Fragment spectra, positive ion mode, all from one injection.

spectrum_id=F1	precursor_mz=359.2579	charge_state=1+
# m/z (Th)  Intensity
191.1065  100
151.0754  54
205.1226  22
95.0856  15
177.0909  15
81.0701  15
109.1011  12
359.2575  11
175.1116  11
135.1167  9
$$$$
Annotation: Ion formula C23H35O3+; adduct and structure open. Estimated probability 1.00. RT 6.7 min.
Peaks:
  81.0701 = C6H9+
  95.0856 = C7H11+
  109.1011 = C8H13+
  135.1167 = C10H15+
  151.0754 = C9H11O2+
  175.1116 = C12H15O+ (loss of C11H20O2)
  177.0909 = C11H13O2+ (loss of C12H22O)
  191.1065 = C12H15O2+ (loss of C11H20O)
  205.1226 = C13H17O2+ (loss of C10H18O)
  359.2575 = precursor

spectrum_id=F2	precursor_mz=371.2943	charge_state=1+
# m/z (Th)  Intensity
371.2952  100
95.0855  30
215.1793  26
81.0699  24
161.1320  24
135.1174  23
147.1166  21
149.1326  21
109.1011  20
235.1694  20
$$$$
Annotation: Ion formula C25H39O2+; adduct and structure open. Estimated probability 1.00. RT 6.6 min.
Peaks:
  81.0699 = C6H9+
  95.0855 = C7H11+
  109.1011 = C8H13+
  135.1174 = C10H15+
  147.1166 = C11H15+
  149.1326 = C11H17+
  161.1320 = C12H17+
  215.1793 = C16H23+ (loss of C9H16O2)
  235.1694 = C15H23O2+ (loss of C10H16)
  371.2952 = precursor

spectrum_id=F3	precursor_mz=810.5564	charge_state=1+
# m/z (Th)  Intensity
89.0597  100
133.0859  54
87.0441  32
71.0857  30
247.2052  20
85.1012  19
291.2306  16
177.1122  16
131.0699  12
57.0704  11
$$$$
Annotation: Ion C41H80NO14+, likely [M+NH4]+ of C41H76O14; structure open. Estimated probability 0.93. RT 6.7 min.
Possible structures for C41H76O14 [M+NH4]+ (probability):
  CCCCCCCCCc1ccc(OCCOCCOCCOCCOCCOCCOCCOCCOCCOCCOCCOCCOCCO)cc1: 0.46
  CCCCCCC(C)(C)c1ccc(OCCOCCOCCOCCOCCOCCOCCOCCOCCOCCOCCOCCOCCO)cc1: 0.07
  CCC(C)CCC(CC)c1ccc(OCCOCCOCCOCCOCCOCCOCCOCCOCCOCCOCCOCCOCCO)cc1: 0.05
  CCCCCC(C)(CC)c1ccc(OCCOCCOCCOCCOCCOCCOCCOCCOCCOCCOCCOCCOCCO)cc1: 0.04
  other: 0.38
Peaks:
  57.0704 = C4H9+
  71.0857 = C5H11+
  85.1012 = C6H13+
  87.0441 = C4H7O2+
  89.0597 = C4H9O2+
  131.0699 = C6H11O3+
  133.0859 = C6H13O3+
  177.1122 = C8H17O4+
  247.2052 = C17H27O+
  291.2306 = C19H31O2+

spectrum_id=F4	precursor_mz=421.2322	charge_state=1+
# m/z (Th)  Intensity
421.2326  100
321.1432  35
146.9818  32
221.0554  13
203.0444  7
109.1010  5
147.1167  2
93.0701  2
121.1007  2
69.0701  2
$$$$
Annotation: Ion C18H39NaO7P+, likely [M+Na]+ of C18H39O7P; structure open. Estimated probability 0.97. RT 6.4 min.
Possible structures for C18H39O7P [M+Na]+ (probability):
  Tri(butoxyethyl)phosphate, CCCCOCCOP(=O)(OCCOCCCC)OCCOCCCC: 0.17
  other: 0.83
Peaks:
  69.0701 = C5H9+
  93.0701 = C7H9+
  109.1010 = C8H13+
  121.1007 = C9H13+
  146.9818 = C2H5NaO4P+
  147.1167 = C11H15+
  203.0444 = C6H13NaO4P+
  221.0554 = C6H15NaO5P+
  321.1432 = C12H27NaO6P+ (loss of C6H12O)
  421.2326 = precursor

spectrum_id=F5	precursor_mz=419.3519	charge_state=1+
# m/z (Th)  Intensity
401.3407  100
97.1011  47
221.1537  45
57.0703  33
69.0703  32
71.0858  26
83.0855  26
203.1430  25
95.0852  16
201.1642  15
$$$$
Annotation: Ion formula C27H47O3+; adduct and structure open. Estimated probability 0.99. RT 6.6 min.
Peaks:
  57.0703 = C4H9+
  69.0703 = C5H9+
  71.0858 = C5H11+
  83.0855 = C6H11+
  95.0852 = C7H11+
  97.1011 = C7H13+
  201.1642 = C15H21+
  203.1430 = C14H19O+
  221.1537 = C14H21O2+ (loss of C13H26O)
  401.3407 = C27H45O2+ (loss of H2O)

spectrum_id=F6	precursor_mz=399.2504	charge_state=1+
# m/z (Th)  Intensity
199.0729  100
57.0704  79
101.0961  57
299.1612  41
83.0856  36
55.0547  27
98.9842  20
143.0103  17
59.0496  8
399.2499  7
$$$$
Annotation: Best structure, with high confidence: Tri(butoxyethyl)phosphate, CCCCOCCOP(=O)(OCCOCCCC)OCCOCCCC (C18H39O7P, [M+H]+). Estimated probability 0.96. RT 6.4 min.
Possible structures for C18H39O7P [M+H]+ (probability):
  Tri(butoxyethyl)phosphate, CCCCOCCOP(=O)(OCCOCCCC)OCCOCCCC: 0.96
  other: 0.04
Peaks:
  55.0547 = C4H7+
  57.0704 = C4H9+ from *CCCC
  59.0496 = C3H7O+
  83.0856 = C6H11+
  98.9842 = H4O4P+
  101.0961 = C6H13O+ from *CCOCCCC
  143.0103 = C2H8O5P+
  199.0729 = C6H16O5P+
  299.1612 = C12H28O6P+ from *OP(=O)(OCCOCCCC)OCCOCCCC
  399.2499 = precursor

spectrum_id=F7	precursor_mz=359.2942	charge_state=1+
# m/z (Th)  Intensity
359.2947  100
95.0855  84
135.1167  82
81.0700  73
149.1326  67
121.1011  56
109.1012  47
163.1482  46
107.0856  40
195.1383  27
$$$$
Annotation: Lithocholic acid, C24H40O3, [M+H-H2O]+, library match (level 2). SMILES CC(CCC(=O)O)C1CCC2C3CCC4CC(O)CCC4(C)C3CCC12C Stereochemistry is not determined. RT 6.6 min.
Peaks:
  81.0700 = C6H9+
  95.0855 = C7H11+
  107.0856 = C8H11+
  109.1012 = C8H13+
  121.1011 = C9H13+
  135.1167 = C10H15+
  149.1326 = C11H17+
  163.1482 = C12H19+ (loss of C12H20O2)
  195.1383 = C12H19O2+ (loss of C12H20)
  359.2947 = precursor

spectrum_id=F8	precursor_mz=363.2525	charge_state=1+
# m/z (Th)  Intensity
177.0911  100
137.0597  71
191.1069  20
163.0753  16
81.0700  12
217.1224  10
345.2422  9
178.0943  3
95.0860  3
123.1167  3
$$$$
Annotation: Ion formula C22H35O4+; adduct and structure open. Estimated probability 1.00. RT 6.4 min.
Peaks:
  81.0700 = C6H9+
  137.0597 = C8H9O2+
  163.0753 = C10H11O2+
  177.0911 = C11H13O2+ (loss of C11H22O2)
  191.1069 = C12H15O2+ (loss of C10H20O2)
  217.1224 = C14H17O2+ (loss of C8H18O2)
  345.2422 = C22H33O3+ (loss of H2O)

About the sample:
Species: Rattus norvegicus
MS platform: maXis
Method: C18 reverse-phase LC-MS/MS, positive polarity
Material: feces
Data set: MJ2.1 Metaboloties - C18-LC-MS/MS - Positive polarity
Keywords: MJ2.1 metabolites
